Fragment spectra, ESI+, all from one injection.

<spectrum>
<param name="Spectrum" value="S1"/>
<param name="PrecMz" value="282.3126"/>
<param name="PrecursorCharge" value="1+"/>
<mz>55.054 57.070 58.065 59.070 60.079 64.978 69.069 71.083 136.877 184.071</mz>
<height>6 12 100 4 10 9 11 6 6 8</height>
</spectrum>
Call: Ion formula C19H40N+; adduct and structure open. Estimated probability 0.98. Eluted at 7.5 min.
Peaks: 55.054 = C4H7+; 57.070 = C4H9+; 58.065 = C3H8N+; 60.079 = C3H10N+; 69.069 = C5H9+

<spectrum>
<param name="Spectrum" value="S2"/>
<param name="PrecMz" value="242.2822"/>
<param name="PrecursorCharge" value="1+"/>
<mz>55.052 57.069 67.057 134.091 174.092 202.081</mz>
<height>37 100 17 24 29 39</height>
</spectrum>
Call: Ion formula C16H36N+; adduct and structure open. Estimated probability 0.99. Eluted at 7.5 min.
Peaks: 55.052 = C4H7+; 57.069 = C4H9+

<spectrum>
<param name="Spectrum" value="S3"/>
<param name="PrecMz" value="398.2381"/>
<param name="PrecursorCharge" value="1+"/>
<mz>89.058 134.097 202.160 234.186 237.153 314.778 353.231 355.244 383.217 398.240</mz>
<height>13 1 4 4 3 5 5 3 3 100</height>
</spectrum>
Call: Unknown. Eluted at 7.6 min.

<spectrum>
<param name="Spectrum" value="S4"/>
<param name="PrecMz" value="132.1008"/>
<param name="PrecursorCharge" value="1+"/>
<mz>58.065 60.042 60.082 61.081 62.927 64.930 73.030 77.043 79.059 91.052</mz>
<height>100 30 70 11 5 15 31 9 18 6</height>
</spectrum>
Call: Ion formula C6H14NO2+; adduct and structure open. Estimated probability 1.00. Eluted at 7.6 min.
Candidates, with the chance of each: 0.26 Beta-alanine betaine, C[N+](C)(C)CCC(=O)[O-] as [M]+; 0.06 Alanine betaine, CC(C(=O)[O-])[N+](C)(C)C as [M+H]+; 0.06 (3-hydroxy-2-oxopropyl)-trimethylazanium, C[N+](C)(C)CC(=O)CO as [M]+; 0.04 (2-methoxy-2-oxoethyl)-trimethylazanium, COC(=O)C[N+](C)(C)C as [M]+; 0.58 something else
Peaks: 58.065 = C3H8N+; 60.042 = C2H6NO+; 60.082 = C3H10N+

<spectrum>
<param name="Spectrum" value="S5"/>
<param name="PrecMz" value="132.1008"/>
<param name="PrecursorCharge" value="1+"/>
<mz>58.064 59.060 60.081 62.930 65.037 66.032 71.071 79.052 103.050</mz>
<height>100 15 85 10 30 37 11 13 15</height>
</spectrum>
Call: Ion C6H14NO2+, likely [M+H]+ of C6H13NO2; structure open. Estimated probability 0.93. Eluted at 7.9 min.
Peaks: 58.064 = C3H8N+; 60.081 = C3H10N+; 65.037 = C5H5+; 66.032 = C4H4N+; 79.052 = C6H7+

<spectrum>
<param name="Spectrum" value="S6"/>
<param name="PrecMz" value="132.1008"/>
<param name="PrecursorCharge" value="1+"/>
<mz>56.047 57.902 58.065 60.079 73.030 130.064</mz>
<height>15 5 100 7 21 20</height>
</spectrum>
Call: Ion formula C6H14NO2+; adduct and structure open. Estimated probability 1.00. Eluted at 7.9 min.
Candidates, with the chance of each: 0.26 Beta-alanine betaine, C[N+](C)(C)CCC(=O)[O-] as [M]+; 0.06 Alanine betaine, CC(C(=O)[O-])[N+](C)(C)C as [M+H]+; 0.06 (3-hydroxy-2-oxopropyl)-trimethylazanium, C[N+](C)(C)CC(=O)CO as [M]+; 0.04 (2-methoxy-2-oxoethyl)-trimethylazanium, COC(=O)C[N+](C)(C)C as [M]+; 0.58 something else
Peaks: 58.065 = C3H8N+; 60.079 = C3H10N+

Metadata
Listed for the study as a whole: Scopulariopsis sp, Beauveria sp.
Mass spectrometer: 6545 Quadrupole Time-of-Flight
This injection: material: fungal culture extract; strain: CMB-F281; extract: ethyl acetate
Study: FISH LIBRARY Lipodepsipeptides
